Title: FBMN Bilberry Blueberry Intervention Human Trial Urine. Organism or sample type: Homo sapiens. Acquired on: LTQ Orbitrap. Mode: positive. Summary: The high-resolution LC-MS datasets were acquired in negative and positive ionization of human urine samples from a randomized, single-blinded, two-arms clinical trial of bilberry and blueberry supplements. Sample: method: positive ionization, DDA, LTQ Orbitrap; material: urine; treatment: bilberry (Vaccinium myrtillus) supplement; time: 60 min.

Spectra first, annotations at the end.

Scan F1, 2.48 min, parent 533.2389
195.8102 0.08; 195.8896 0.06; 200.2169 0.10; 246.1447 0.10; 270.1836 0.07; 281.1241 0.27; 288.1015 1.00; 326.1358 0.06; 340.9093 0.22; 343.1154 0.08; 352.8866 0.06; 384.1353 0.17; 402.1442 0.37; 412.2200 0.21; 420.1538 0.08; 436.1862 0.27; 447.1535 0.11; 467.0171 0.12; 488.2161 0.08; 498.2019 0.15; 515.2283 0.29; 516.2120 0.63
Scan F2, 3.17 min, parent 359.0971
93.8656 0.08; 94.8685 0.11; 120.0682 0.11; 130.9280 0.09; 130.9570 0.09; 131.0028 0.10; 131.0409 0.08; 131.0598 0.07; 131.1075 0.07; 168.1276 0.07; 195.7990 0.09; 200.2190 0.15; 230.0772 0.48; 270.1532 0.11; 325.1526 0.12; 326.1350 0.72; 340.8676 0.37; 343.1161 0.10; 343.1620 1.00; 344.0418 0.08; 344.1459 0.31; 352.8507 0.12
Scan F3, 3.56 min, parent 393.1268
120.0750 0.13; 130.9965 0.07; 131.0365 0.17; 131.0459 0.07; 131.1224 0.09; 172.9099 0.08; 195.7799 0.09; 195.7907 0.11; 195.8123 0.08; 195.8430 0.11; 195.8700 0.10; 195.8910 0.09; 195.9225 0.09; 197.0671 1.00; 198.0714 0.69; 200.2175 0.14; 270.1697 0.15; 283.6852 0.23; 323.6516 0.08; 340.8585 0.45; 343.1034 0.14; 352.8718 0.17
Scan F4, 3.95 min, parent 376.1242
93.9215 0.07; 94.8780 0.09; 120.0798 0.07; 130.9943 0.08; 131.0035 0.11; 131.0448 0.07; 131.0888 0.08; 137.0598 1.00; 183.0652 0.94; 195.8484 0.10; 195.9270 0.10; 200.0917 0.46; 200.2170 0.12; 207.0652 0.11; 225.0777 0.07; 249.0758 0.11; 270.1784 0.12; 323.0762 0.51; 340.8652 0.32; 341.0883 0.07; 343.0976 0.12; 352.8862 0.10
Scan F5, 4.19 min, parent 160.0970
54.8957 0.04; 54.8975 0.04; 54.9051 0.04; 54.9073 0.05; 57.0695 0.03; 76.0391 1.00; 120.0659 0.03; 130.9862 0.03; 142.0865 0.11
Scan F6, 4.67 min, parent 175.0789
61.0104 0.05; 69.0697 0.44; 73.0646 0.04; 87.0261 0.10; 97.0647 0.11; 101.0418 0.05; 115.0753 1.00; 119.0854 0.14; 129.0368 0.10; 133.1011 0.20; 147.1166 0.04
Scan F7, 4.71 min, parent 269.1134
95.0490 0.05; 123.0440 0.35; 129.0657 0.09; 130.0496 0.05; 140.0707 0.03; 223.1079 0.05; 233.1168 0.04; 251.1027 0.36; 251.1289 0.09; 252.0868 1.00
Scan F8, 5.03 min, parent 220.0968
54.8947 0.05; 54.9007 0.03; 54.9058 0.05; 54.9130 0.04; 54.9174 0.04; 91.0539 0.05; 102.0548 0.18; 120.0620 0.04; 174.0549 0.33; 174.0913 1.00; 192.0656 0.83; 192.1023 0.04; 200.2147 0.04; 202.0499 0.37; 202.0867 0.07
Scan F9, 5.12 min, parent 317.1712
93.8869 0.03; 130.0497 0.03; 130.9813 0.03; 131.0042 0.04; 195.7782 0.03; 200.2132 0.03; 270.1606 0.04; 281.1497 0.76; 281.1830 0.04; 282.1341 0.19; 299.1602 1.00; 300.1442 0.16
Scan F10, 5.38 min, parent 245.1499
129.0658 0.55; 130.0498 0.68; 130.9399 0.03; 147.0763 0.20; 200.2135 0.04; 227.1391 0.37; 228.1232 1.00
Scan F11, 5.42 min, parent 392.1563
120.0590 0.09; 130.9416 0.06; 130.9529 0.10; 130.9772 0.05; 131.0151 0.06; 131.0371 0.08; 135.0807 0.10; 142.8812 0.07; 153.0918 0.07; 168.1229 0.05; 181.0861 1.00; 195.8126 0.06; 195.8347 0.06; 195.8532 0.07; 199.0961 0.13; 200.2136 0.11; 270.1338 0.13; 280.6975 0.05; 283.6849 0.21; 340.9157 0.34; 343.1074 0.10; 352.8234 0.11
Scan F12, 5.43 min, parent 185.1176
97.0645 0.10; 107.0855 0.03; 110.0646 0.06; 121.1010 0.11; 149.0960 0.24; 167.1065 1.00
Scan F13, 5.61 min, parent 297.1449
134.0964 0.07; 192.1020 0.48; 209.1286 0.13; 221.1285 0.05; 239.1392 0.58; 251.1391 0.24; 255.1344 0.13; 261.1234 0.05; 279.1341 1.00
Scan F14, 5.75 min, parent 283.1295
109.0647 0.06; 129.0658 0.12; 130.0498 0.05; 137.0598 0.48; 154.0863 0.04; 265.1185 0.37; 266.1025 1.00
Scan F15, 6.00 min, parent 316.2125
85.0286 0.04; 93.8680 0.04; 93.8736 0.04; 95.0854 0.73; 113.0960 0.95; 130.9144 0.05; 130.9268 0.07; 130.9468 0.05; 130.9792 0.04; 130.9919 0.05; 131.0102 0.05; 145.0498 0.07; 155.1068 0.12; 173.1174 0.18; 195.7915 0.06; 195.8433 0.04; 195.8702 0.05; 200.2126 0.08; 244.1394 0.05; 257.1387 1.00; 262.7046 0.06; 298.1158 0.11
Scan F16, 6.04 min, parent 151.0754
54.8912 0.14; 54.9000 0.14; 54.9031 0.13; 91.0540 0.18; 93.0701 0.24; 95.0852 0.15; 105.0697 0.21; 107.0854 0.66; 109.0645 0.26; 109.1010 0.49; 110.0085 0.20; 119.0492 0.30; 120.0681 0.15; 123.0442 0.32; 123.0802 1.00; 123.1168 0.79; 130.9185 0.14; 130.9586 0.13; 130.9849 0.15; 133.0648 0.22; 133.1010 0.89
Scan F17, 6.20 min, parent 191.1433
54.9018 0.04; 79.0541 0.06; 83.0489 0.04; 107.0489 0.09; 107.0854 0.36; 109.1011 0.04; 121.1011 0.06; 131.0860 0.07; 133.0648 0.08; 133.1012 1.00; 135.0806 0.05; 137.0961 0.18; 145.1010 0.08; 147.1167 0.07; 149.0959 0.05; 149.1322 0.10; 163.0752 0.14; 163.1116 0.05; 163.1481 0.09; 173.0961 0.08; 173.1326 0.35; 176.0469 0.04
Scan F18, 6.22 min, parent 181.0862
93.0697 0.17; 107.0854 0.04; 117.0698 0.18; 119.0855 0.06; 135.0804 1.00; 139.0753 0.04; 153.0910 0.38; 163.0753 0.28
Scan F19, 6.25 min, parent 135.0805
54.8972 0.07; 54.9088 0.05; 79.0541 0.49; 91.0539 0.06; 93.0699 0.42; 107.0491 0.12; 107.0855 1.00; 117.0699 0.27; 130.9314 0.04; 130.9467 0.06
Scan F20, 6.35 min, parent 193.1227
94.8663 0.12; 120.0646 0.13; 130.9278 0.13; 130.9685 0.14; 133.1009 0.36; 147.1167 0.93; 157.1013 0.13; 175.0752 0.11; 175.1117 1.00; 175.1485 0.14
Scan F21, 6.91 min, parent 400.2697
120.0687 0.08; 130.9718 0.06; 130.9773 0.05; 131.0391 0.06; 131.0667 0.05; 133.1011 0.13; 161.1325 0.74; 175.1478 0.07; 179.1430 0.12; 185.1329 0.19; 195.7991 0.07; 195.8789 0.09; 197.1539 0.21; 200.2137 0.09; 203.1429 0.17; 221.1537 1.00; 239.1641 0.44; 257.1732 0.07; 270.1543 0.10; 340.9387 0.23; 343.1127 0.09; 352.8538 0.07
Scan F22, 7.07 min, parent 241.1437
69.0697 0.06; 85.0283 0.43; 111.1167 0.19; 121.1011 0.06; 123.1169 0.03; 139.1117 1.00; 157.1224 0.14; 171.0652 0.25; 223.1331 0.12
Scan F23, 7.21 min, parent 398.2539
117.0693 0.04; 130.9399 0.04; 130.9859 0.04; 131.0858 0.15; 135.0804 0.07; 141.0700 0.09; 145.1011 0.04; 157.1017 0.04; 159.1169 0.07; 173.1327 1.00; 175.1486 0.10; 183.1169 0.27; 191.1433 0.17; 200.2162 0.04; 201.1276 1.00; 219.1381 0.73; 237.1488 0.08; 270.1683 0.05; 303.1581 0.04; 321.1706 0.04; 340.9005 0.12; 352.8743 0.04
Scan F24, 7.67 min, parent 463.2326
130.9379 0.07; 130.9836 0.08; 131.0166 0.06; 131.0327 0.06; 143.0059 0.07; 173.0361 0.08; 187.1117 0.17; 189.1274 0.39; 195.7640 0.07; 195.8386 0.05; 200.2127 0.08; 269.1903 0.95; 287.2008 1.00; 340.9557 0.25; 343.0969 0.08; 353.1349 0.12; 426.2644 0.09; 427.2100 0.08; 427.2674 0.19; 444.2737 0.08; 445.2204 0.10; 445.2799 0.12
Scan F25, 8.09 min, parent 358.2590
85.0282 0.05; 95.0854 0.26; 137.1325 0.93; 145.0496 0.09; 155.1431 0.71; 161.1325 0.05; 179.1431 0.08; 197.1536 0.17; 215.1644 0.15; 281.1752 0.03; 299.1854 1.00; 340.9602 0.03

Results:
F1 (533.2389): Ion C21H37N6O8S+, likely [M+H]+ of C21H36N6O8S; structure open.
F2 (359.0971): Unassigned.
F3 (393.1268): No confident match or formula.
F4 (376.1242): Ion formula C15H22NO10+; adduct and structure open.
F5 (160.0970): Ion C7H14NO3+, likely [M+H]+ of C7H13NO3; structure open.
Ranked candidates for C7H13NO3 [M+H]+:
  2-methylbutyrylglycine, CCC(C)C(=O)NCC(=O)O 39%
  Isovalerylglycine, CC(C)CC(=O)NCC(=O)O 12%
  other 49%
F6 (175.0789): Fragment formulas: 129.0368 C6H9OS+, 115.0753 C6H11O2+, 97.0647 C6H9O+, 87.0261 C4H7S+, 69.0697 C5H9+, 61.0104 C2H5S+. Ion formula C8H15O2S+; adduct and structure open.
F7 (269.1134): Ion formula C12H17N2O5+; adduct and structure open.
F8 (220.0968): Fragment formulas: 192.0656 C10H10NO3+, 174.0913 C11H12NO+, 174.0549 C10H8NO2+, 102.0548 C4H8NO2+. Ion formula C12H14NO3+; adduct and structure open.
F9 (317.1712): Main product ions: 299.1602 C14H23N2O5+, 281.1497 C14H21N2O4+. Ion C14H25N2O6+, likely [M+H]+ of C14H24N2O6; structure open.
F10 (245.1499): Ion C11H21N2O4+, likely [M+H]+ of C11H20N2O4; structure open.
Ranked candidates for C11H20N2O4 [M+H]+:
  isocaproylglutamine, CC(C)CCC(=O)NC(CCC(N)=O)C(=O)O 8%
  hexanoylglutamine, CCCCCC(=O)NC(CCC(N)=O)C(=O)O 7%
  other 85%
F11 (392.1563): Unassigned.
F12 (185.1176): Ion formula C10H17O3+; adduct and structure open.
F13 (297.1449): Main product ions: 279.1341 C14H19N2O4+, 251.1391 C13H19N2O3+, 239.1392 C12H19N2O3+, 209.1286 C11H17N2O2+, 192.1020 C11H14NO2+, 134.0964 C9H12N+. Ion C14H21N2O5+, likely [M+H]+ of C14H20N2O5; structure open.
F14 (283.1295): Fragments: 266.1025 C13H16NO5+, 265.1185 C13H17N2O4+, 137.0598 C8H9O2+. Ion C13H19N2O5+, likely [M+H]+ of C13H18N2O5; structure open.
F15 (316.2125): Ion formula C16H30NO5+; adduct and structure open.
F16 (151.0754): Ion formula C9H11O2+; adduct and structure open.
F17 (191.1433): Assigned ions: 173.1326 C13H17+, 133.1012 C10H13+, 107.0854 C8H11+. Ion formula C13H19O+; adduct and structure open.
Ranked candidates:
  CC1=CC(=O)CC(C)(C)C1C=CC(C)O as [M+H-H2O]+ 8%
  4-(2,6,6-Trimethylcyclohexa-1,3-dienyl)but-3-en-2-one, CC(=O)C=CC1=C(C)C=CCC1(C)C as [M+H]+ 5%
  CC(=O)C=CC1C(C)=CCC(O)C1(C)C as [M+H-H2O]+ 4%
  Megastigmatrienone, C=CC=CC1C(C)=CC(=O)CC1(C)C as [M+H]+ 3%
  other 80%
F18 (181.0862): Fragment formulas: 153.0910 C9H13O2+, 135.0804 C9H11O+. Ion C10H13O3+, likely [M+H]+ of C10H12O3; structure open.
F19 (135.0805): Assigned ions: 107.0855 C8H11+, 79.0541 C6H7+. Ion formula C9H11O+; adduct and structure open.
F20 (193.1227): Ion formula C12H17O2+; adduct and structure open.
F21 (400.2697): Fragment formulas: 239.1641 C14H23O3+, 221.1537 C14H21O2+, 197.1539 C12H21O2+, 161.1325 C12H17+. Ion formula C21H38NO6+; adduct and structure open.
F22 (241.1437): Ion formula C13H21O4+; adduct and structure open.
F23 (398.2539): Ion formula C21H36NO6+; adduct and structure open. Likely class: Fatty Acyls.
F24 (463.2326): Main product ions: 287.2008 C19H27O2+, 269.1903 C19H25O+, 189.1274 C13H17O+. Ion formula C25H35O8+; adduct and structure open.
F25 (358.2590): Ion formula C19H36NO5+; adduct and structure open.
